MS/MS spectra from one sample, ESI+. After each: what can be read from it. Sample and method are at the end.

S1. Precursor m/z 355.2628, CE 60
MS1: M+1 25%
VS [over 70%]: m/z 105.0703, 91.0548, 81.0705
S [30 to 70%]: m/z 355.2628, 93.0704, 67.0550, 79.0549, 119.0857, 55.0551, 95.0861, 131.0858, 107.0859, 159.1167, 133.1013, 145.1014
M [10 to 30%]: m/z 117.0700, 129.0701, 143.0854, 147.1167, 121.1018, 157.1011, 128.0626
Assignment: The ion is C24H35O2+. Likely class: Steroids and steroid derivatives. Confidence 0.99. Elutes at 4.6 min.
Assigned peaks: m/z 355.2628 C24H35O2+ precursor | m/z 159.1167 C12H15+ (loss of C12H20O2) | m/z 157.1011 C12H13+ (loss of C12H22O2) | m/z 147.1167 C11H15+ | m/z 145.1014 C11H13+ | m/z 143.0854 C11H11+ | m/z 133.1013 C10H13+ | m/z 131.0858 C10H11+ | m/z 129.0701 C10H9+ | m/z 128.0626 C10H8+• | m/z 121.1018 C9H13+ | m/z 119.0857 C9H11+ | m/z 117.0700 C9H9+ | m/z 107.0859 C8H11+ | m/z 105.0703 C8H9+ | m/z 95.0861 C7H11+ | m/z 93.0704 C7H9+ | m/z 91.0548 C7H7+ | m/z 81.0705 C6H9+ | m/z 79.0549 C6H7+ | m/z 67.0550 C5H7+ | m/z 55.0551 C4H7+

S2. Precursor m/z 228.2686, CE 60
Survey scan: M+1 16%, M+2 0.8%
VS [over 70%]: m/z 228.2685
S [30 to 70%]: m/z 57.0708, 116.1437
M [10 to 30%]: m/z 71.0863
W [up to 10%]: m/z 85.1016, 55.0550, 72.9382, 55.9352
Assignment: The ion is C15H34N+. Likely class: Organonitrogen compounds. Confidence 1.00. Elutes at 4.7 min.
Assigned peaks: m/z 228.2685 C15H34N+ precursor | m/z 116.1437 C7H18N+ (loss of C8H16) | m/z 85.1016 C6H13+ (loss of C9H21N) | m/z 71.0863 C5H11+ (loss of C10H23N) | m/z 57.0708 C4H9+ (loss of C11H25N) | m/z 55.0550 C4H7+ (loss of C11H27N)

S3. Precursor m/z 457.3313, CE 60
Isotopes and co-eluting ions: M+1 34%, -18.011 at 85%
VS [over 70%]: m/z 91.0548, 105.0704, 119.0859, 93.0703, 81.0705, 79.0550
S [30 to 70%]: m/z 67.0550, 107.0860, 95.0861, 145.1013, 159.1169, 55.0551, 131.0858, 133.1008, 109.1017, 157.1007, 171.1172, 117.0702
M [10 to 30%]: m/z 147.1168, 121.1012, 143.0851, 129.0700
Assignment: The ion is C29H45O4+. Confidence 0.99. Elutes at 4.7 min.
Assigned peaks: m/z 171.1172 C13H15+ | m/z 159.1169 C12H15+ | m/z 147.1168 C11H15+ | m/z 145.1013 C11H13+ | m/z 143.0851 C11H11+ | m/z 133.1008 C10H13+ | m/z 131.0858 C10H11+ | m/z 129.0700 C10H9+ | m/z 121.1012 C9H13+ | m/z 119.0859 C9H11+ | m/z 117.0702 C9H9+ | m/z 109.1017 C8H13+ | m/z 107.0860 C8H11+ | m/z 105.0704 C8H9+ | m/z 95.0861 C7H11+ | m/z 93.0703 C7H9+ | m/z 91.0548 C7H7+ | m/z 81.0705 C6H9+ | m/z 79.0550 C6H7+ | m/z 67.0550 C5H7+ | m/z 55.0551 C4H7+

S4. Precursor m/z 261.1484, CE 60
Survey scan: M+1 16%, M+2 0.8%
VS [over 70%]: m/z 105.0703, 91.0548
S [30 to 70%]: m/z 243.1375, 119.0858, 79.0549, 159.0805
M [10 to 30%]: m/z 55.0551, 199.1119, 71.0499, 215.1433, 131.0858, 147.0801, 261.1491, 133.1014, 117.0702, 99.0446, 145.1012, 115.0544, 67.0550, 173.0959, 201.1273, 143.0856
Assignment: The ion is C16H21O3+. Confidence 1.00. Elutes at 4.7 min.
Assigned peaks: m/z 261.1491 C16H21O3+ precursor | m/z 215.1433 C15H19O+ (loss of CH2O2) | m/z 201.1273 C14H17O+ (loss of C2H4O2) | m/z 199.1119 C14H15O+ (loss of C2H6O2) | m/z 173.0959 C12H13O+ (loss of C4H8O2) | m/z 159.0805 C11H11O+ (loss of C5H10O2) | m/z 147.0801 C10H11O+ (loss of C6H10O2) | m/z 145.1012 C11H13+ (loss of C5H8O3) | m/z 143.0856 C11H11+ (loss of C5H10O3) | m/z 133.1014 C10H13+ (loss of C6H8O3) | m/z 131.0858 C10H11+ (loss of C6H10O3) | m/z 119.0858 C9H11+ (loss of C7H10O3) | m/z 117.0702 C9H9+ (loss of C7H12O3) | m/z 115.0544 C9H7+ (loss of C7H14O3) | m/z 105.0703 C8H9+ (loss of C8H12O3) | m/z 99.0446 C5H7O2+ (loss of C11H14O) | m/z 91.0548 C7H7+ (loss of C9H14O3) | m/z 79.0549 C6H7+ (loss of C10H14O3) | m/z 71.0499 C4H7O+ (loss of C12H14O2) | m/z 67.0550 C5H7+ (loss of C11H14O3) | m/z 55.0551 C4H7+

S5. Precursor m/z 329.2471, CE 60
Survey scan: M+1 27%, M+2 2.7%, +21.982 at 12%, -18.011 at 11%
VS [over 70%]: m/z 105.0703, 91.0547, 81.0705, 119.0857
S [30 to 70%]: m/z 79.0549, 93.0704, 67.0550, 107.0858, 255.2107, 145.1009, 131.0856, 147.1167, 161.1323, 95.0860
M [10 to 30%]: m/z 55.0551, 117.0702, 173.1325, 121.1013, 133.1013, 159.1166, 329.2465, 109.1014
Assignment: The ion is C22H33O2+. Likely class: Fatty Acyls. Confidence 1.00. Elutes at 4.8 min.
Assigned peaks: m/z 329.2465 C22H33O2+ precursor | m/z 173.1325 C13H17+ (loss of C9H16O2) | m/z 161.1323 C12H17+ (loss of C10H16O2) | m/z 159.1166 C12H15+ (loss of C10H18O2) | m/z 147.1167 C11H15+ (loss of C11H18O2) | m/z 145.1009 C11H13+ (loss of C11H20O2) | m/z 133.1013 C10H13+ (loss of C12H20O2) | m/z 131.0856 C10H11+ (loss of C12H22O2) | m/z 121.1013 C9H13+ | m/z 119.0857 C9H11+ | m/z 117.0702 C9H9+ | m/z 109.1014 C8H13+ | m/z 107.0858 C8H11+ | m/z 105.0703 C8H9+ | m/z 95.0860 C7H11+ | m/z 93.0704 C7H9+ | m/z 91.0547 C7H7+ | m/z 81.0705 C6H9+ | m/z 79.0549 C6H7+ | m/z 67.0550 C5H7+ | m/z 55.0551 C4H7+

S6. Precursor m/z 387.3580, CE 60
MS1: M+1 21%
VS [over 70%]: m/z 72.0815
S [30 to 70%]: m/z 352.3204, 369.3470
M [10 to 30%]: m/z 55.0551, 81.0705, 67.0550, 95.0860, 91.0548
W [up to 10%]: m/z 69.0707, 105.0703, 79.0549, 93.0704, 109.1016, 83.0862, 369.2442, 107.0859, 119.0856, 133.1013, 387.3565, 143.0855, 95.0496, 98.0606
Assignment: Likely formula C22H46N2O3 ([M+H]+, ion C22H47N2O3+). Confidence 0.92. Elutes at 4.8 min.
Assigned peaks: m/z 387.3565 C22H47N2O3+ precursor | m/z 119.0856 C9H11+ | m/z 109.1016 C8H13+ | m/z 107.0859 C8H11+ | m/z 105.0703 C8H9+ | m/z 95.0860 C7H11+ | m/z 93.0704 C7H9+ | m/z 91.0548 C7H7+ | m/z 83.0862 C6H11+ | m/z 81.0705 C6H9+ | m/z 79.0549 C6H7+ | m/z 72.0815 C4H10N+ | m/z 69.0707 C5H9+ | m/z 67.0550 C5H7+ | m/z 55.0551 C4H7+

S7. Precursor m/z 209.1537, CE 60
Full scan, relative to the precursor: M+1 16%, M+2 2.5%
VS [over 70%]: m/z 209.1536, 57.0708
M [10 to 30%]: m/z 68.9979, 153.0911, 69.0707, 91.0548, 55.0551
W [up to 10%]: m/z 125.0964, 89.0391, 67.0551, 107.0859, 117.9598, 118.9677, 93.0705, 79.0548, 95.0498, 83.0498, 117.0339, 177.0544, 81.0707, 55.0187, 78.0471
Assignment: The ion is C13H21O2+. Confidence 0.99. Elutes at 4.8 min.
Assigned peaks: m/z 209.1536 C13H21O2+ precursor | m/z 153.0911 C9H13O2+ (loss of C4H8) | m/z 125.0964 C8H13O+ (loss of C5H8O) | m/z 107.0859 C8H11+ (loss of C5H10O2) | m/z 95.0498 C6H7O+ (loss of C7H14O) | m/z 93.0705 C7H9+ (loss of C6H12O2) | m/z 91.0548 C7H7+ (loss of C6H14O2) | m/z 89.0391 C7H5+ (loss of C6H16O2) | m/z 83.0498 C5H7O+ (loss of C8H14O) | m/z 81.0707 C6H9+ (loss of C7H12O2) | m/z 79.0548 C6H7+ (loss of C7H14O2) | m/z 69.0707 C5H9+ (loss of C8H12O2) | m/z 68.9979 C3HO2+ (loss of C10H20) | m/z 67.0551 C5H7+ (loss of C8H14O2) | m/z 57.0708 C4H9+ (loss of C9H12O2) | m/z 55.0551 C4H7+ (loss of C9H14O2) | m/z 55.0187 C3H3O+ (loss of C10H18O)

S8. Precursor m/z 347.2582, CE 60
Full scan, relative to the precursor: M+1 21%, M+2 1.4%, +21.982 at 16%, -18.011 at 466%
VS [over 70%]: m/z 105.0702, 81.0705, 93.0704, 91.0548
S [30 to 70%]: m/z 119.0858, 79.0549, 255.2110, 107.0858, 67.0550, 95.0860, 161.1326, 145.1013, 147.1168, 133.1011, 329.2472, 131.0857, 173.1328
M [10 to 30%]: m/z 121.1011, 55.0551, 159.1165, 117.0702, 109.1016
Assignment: The ion is C22H35O3+. Likely class: Steroids and steroid derivatives. Confidence 1.00. Elutes at 4.8 min.
Assigned peaks: m/z 255.2110 C19H27+ (loss of C3H8O3) | m/z 173.1328 C13H17+ (loss of C9H18O3) | m/z 161.1326 C12H17+ (loss of C10H18O3) | m/z 147.1168 C11H15+ | m/z 145.1013 C11H13+ | m/z 133.1011 C10H13+ | m/z 131.0857 C10H11+ | m/z 121.1011 C9H13+ | m/z 119.0858 C9H11+ | m/z 117.0702 C9H9+ | m/z 109.1016 C8H13+ | m/z 107.0858 C8H11+ | m/z 105.0702 C8H9+ | m/z 95.0860 C7H11+ | m/z 93.0704 C7H9+ | m/z 91.0548 C7H7+ | m/z 81.0705 C6H9+ | m/z 79.0549 C6H7+ | m/z 67.0550 C5H7+ | m/z 55.0551 C4H7+

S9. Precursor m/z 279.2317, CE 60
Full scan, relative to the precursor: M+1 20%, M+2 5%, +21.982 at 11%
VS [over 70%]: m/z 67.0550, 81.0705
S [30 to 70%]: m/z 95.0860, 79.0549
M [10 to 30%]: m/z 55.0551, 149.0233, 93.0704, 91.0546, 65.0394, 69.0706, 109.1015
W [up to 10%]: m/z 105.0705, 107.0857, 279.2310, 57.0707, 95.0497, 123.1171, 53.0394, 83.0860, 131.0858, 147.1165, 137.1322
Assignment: The ion is C18H31O2+. Likely class: Fatty Acyls. Confidence 1.00. Elutes at 4.9 min.
Assigned peaks: m/z 279.2310 C18H31O2+ precursor | m/z 147.1165 C11H15+ (loss of C7H16O2) | m/z 131.0858 C10H11+ (loss of C8H20O2) | m/z 123.1171 C9H15+ (loss of C9H16O2) | m/z 109.1015 C8H13+ (loss of C10H18O2) | m/z 107.0857 C8H11+ (loss of C10H20O2) | m/z 105.0705 C8H9+ (loss of C10H22O2) | m/z 95.0860 C7H11+ (loss of C11H20O2) | m/z 95.0497 C6H7O+ (loss of C12H24O) | m/z 93.0704 C7H9+ (loss of C11H22O2) | m/z 91.0546 C7H7+ (loss of C11H24O2) | m/z 83.0860 C6H11+ (loss of C12H20O2) | m/z 81.0705 C6H9+ (loss of C12H22O2) | m/z 79.0549 C6H7+ | m/z 69.0706 C5H9+ | m/z 67.0550 C5H7+ | m/z 65.0394 C5H5+ | m/z 57.0707 C4H9+ | m/z 55.0551 C4H7+ | m/z 53.0394 C4H5+

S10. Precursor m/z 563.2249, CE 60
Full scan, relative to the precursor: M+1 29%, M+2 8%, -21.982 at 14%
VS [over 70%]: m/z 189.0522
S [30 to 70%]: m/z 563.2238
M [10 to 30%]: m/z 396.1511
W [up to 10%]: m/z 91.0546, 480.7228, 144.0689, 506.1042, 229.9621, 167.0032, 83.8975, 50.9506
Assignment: Unknown. Elutes at 4.9 min.

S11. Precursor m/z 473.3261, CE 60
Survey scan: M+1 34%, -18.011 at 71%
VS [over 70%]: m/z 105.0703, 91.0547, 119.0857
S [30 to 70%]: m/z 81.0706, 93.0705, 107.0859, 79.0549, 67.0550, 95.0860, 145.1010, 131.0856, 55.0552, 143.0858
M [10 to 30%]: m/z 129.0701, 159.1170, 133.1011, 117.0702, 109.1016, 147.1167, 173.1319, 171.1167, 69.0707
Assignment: The ion is C29H45O5+. Confidence 0.99. Elutes at 4.9 min.
Assigned peaks: m/z 171.1167 C13H15+ | m/z 159.1170 C12H15+ | m/z 147.1167 C11H15+ | m/z 145.1010 C11H13+ | m/z 143.0858 C11H11+ | m/z 133.1011 C10H13+ | m/z 131.0856 C10H11+ | m/z 129.0701 C10H9+ | m/z 119.0857 C9H11+ | m/z 117.0702 C9H9+ | m/z 109.1016 C8H13+ | m/z 107.0859 C8H11+ | m/z 105.0703 C8H9+ | m/z 95.0860 C7H11+ | m/z 93.0705 C7H9+ | m/z 91.0547 C7H7+ | m/z 81.0706 C6H9+ | m/z 79.0549 C6H7+ | m/z 69.0707 C5H9+ | m/z 67.0550 C5H7+ | m/z 55.0552 C4H7+

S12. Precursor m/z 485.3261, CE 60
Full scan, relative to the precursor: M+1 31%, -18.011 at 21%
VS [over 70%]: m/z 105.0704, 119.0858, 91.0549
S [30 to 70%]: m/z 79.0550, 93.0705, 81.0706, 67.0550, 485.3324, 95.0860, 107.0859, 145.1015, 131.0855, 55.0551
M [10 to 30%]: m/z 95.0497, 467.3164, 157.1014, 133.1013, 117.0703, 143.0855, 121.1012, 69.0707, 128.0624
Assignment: No confident match or formula. Elutes at 4.9 min.

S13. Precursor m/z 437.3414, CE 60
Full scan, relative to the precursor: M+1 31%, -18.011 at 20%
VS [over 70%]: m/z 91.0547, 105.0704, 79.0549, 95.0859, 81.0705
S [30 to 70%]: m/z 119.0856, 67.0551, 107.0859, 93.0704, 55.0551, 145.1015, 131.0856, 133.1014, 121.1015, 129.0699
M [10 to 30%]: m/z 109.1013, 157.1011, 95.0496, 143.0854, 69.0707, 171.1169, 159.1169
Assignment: The ion is C30H45O2+. Likely class: Prenol lipids. Confidence 1.00. Elutes at 4.9 min.
Assigned peaks: m/z 171.1169 C13H15+ | m/z 159.1169 C12H15+ | m/z 157.1011 C12H13+ | m/z 145.1015 C11H13+ | m/z 143.0854 C11H11+ | m/z 133.1014 C10H13+ | m/z 131.0856 C10H11+ | m/z 129.0699 C10H9+ | m/z 121.1015 C9H13+ | m/z 119.0856 C9H11+ | m/z 109.1013 C8H13+ | m/z 107.0859 C8H11+ | m/z 105.0704 C8H9+ | m/z 95.0859 C7H11+ | m/z 95.0496 C6H7O+ | m/z 93.0704 C7H9+ | m/z 91.0547 C7H7+ | m/z 81.0705 C6H9+ | m/z 79.0549 C6H7+ | m/z 69.0707 C5H9+ | m/z 67.0551 C5H7+ | m/z 55.0551 C4H7+

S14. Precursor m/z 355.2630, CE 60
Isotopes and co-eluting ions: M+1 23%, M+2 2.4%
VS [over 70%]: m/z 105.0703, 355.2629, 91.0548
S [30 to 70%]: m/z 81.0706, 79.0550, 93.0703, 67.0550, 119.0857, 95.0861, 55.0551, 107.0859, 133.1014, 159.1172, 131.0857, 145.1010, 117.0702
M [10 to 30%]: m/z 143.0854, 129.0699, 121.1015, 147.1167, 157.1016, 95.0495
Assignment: The ion is C24H35O2+. Likely class: Steroids and steroid derivatives. Confidence 0.99. Elutes at 5.0 min.
Assigned peaks: m/z 355.2629 C24H35O2+ precursor | m/z 159.1172 C12H15+ (loss of C12H20O2) | m/z 157.1016 C12H13+ (loss of C12H22O2) | m/z 147.1167 C11H15+ | m/z 145.1010 C11H13+ | m/z 143.0854 C11H11+ | m/z 133.1014 C10H13+ | m/z 131.0857 C10H11+ | m/z 129.0699 C10H9+ | m/z 121.1015 C9H13+ | m/z 119.0857 C9H11+ | m/z 117.0702 C9H9+ | m/z 107.0859 C8H11+ | m/z 105.0703 C8H9+ | m/z 95.0861 C7H11+ | m/z 95.0495 C6H7O+ | m/z 93.0703 C7H9+ | m/z 91.0548 C7H7+ | m/z 81.0706 C6H9+ | m/z 79.0550 C6H7+ | m/z 67.0550 C5H7+ | m/z 55.0551 C4H7+

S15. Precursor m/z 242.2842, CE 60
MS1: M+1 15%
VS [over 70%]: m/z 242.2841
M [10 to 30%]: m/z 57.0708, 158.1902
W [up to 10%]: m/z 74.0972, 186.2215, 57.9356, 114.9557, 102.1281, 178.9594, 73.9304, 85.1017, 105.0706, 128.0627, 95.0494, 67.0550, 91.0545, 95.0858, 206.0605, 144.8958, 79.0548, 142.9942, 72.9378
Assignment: The ion is C16H36N+. Likely class: Organonitrogen compounds. Confidence 1.00. Elutes at 5.0 min.
Assigned peaks: m/z 242.2841 C16H36N+ precursor | m/z 186.2215 C12H28N+ (loss of C4H8) | m/z 158.1902 C10H24N+ (loss of C6H12) | m/z 102.1281 C6H16N+ (loss of C10H20) | m/z 85.1017 C6H13+ (loss of C10H23N) | m/z 74.0972 C4H12N+ (loss of C12H24) | m/z 57.0708 C4H9+ (loss of C12H27N)

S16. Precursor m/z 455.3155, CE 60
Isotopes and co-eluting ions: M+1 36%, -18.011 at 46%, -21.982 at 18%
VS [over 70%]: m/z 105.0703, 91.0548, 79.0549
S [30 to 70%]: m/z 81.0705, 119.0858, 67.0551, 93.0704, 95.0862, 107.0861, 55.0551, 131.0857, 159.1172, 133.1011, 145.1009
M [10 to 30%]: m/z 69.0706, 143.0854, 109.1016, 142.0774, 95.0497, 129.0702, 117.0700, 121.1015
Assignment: The ion is C29H43O4+. Confidence 0.99. Elutes at 5.0 min.
Assigned peaks: m/z 159.1172 C12H15+ | m/z 145.1009 C11H13+ | m/z 143.0854 C11H11+ | m/z 142.0774 C11H10+• | m/z 133.1011 C10H13+ | m/z 131.0857 C10H11+ | m/z 129.0702 C10H9+ | m/z 121.1015 C9H13+ | m/z 119.0858 C9H11+ | m/z 117.0700 C9H9+ | m/z 109.1016 C8H13+ | m/z 107.0861 C8H11+ | m/z 105.0703 C8H9+ | m/z 95.0862 C7H11+ | m/z 95.0497 C6H7O+ | m/z 93.0704 C7H9+ | m/z 91.0548 C7H7+ | m/z 81.0705 C6H9+ | m/z 79.0549 C6H7+ | m/z 69.0706 C5H9+ | m/z 67.0551 C5H7+ | m/z 55.0551 C4H7+

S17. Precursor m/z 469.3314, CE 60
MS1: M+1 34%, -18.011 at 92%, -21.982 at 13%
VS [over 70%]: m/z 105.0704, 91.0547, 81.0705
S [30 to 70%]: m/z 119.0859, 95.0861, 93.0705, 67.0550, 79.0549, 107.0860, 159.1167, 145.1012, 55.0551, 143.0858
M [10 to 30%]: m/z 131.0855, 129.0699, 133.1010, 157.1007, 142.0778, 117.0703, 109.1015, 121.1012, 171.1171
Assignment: The ion is C30H45O4+. Confidence 0.99. Elutes at 5.0 min.
Assigned peaks: m/z 171.1171 C13H15+ | m/z 159.1167 C12H15+ | m/z 145.1012 C11H13+ | m/z 143.0858 C11H11+ | m/z 142.0778 C11H10+• | m/z 133.1010 C10H13+ | m/z 131.0855 C10H11+ | m/z 129.0699 C10H9+ | m/z 121.1012 C9H13+ | m/z 119.0859 C9H11+ | m/z 117.0703 C9H9+ | m/z 109.1015 C8H13+ | m/z 107.0860 C8H11+ | m/z 105.0704 C8H9+ | m/z 95.0861 C7H11+ | m/z 93.0705 C7H9+ | m/z 91.0547 C7H7+ | m/z 81.0705 C6H9+ | m/z 79.0549 C6H7+ | m/z 67.0550 C5H7+ | m/z 55.0551 C4H7+

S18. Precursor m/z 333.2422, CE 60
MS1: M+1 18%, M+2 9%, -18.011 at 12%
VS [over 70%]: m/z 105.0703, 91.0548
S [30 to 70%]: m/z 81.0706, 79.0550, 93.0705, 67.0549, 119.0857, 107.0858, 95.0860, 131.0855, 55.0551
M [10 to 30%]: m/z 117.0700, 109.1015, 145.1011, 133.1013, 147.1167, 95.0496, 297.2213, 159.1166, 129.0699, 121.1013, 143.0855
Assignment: The ion is C21H33O3+. Confidence 1.00. Elutes at 5.1 min.
Assigned peaks: m/z 159.1166 C12H15+ (loss of C9H18O3) | m/z 147.1167 C11H15+ (loss of C10H18O3) | m/z 145.1011 C11H13+ (loss of C10H20O3) | m/z 143.0855 C11H11+ (loss of C10H22O3) | m/z 133.1013 C10H13+ | m/z 131.0855 C10H11+ | m/z 129.0699 C10H9+ | m/z 121.1013 C9H13+ | m/z 119.0857 C9H11+ | m/z 117.0700 C9H9+ | m/z 109.1015 C8H13+ | m/z 107.0858 C8H11+ | m/z 105.0703 C8H9+ | m/z 95.0860 C7H11+ | m/z 95.0496 C6H7O+ | m/z 93.0705 C7H9+ | m/z 91.0548 C7H7+ | m/z 81.0706 C6H9+ | m/z 79.0550 C6H7+ | m/z 67.0549 C5H7+ | m/z 55.0551 C4H7+

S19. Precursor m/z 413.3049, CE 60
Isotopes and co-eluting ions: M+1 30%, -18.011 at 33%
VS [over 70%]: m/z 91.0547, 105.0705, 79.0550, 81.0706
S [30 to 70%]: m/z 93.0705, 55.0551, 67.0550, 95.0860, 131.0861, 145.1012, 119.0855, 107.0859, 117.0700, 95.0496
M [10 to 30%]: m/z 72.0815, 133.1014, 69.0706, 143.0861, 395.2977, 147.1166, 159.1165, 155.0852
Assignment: The ion is C27H41O3+. Likely class: Steroids and steroid derivatives. Confidence 1.00. Elutes at 5.1 min.
Assigned peaks: m/z 159.1165 C12H15+ | m/z 155.0852 C12H11+ | m/z 147.1166 C11H15+ | m/z 145.1012 C11H13+ | m/z 143.0861 C11H11+ | m/z 133.1014 C10H13+ | m/z 131.0861 C10H11+ | m/z 119.0855 C9H11+ | m/z 117.0700 C9H9+ | m/z 107.0859 C8H11+ | m/z 105.0705 C8H9+ | m/z 95.0860 C7H11+ | m/z 95.0496 C6H7O+ | m/z 93.0705 C7H9+ | m/z 91.0547 C7H7+ | m/z 81.0706 C6H9+ | m/z 79.0550 C6H7+ | m/z 69.0706 C5H9+ | m/z 67.0550 C5H7+ | m/z 55.0551 C4H7+

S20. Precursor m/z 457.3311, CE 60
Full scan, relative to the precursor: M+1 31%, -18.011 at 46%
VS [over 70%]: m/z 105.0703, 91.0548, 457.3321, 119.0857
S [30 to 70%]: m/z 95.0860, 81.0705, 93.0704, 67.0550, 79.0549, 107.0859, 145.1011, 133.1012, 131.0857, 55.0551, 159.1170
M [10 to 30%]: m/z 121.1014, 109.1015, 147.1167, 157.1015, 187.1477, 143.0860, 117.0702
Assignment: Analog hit: a known compound | CC(C(O)C=CC(C)(C)O)C1CCC2(C)C3C(=O)C=C4C(CCC(O)C4(C)C)C3(C)CCC12C | [M+H]+ | delta -16.0313 | -CH4. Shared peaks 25, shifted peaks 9. Formula C29H44O4, [M+H]+. The scaffold is a hypothesis. Elutes at 5.2 min.
Assigned peaks: m/z 457.3321 C29H45O4+ precursor | m/z 159.1170 C12H15+ | m/z 157.1015 C12H13+ | m/z 147.1167 C11H15+ | m/z 145.1011 C11H13+ | m/z 143.0860 C11H11+ | m/z 133.1012 C10H13+ | m/z 131.0857 C10H11+ | m/z 121.1014 C9H13+ | m/z 119.0857 C9H11+ | m/z 117.0702 C9H9+ | m/z 109.1015 C8H13+ | m/z 107.0859 C8H11+ | m/z 105.0703 C8H9+ | m/z 95.0860 C7H11+ | m/z 93.0704 C7H9+ | m/z 91.0548 C7H7+ | m/z 81.0705 C6H9+ | m/z 79.0549 C6H7+ | m/z 67.0550 C5H7+ | m/z 55.0551 C4H7+

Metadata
Source: Rattus norvegicus
MS platform: Thermo Q Exactive Orbitrap
Preparation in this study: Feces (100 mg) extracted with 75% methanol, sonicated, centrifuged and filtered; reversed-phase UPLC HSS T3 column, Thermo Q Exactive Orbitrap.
Sample: health: CCl4-induced liver fibrosis; treatment: Rhododendron molle extract; material: feces; time: 2 weeks; dose: 0.315 g/kg body weight
Data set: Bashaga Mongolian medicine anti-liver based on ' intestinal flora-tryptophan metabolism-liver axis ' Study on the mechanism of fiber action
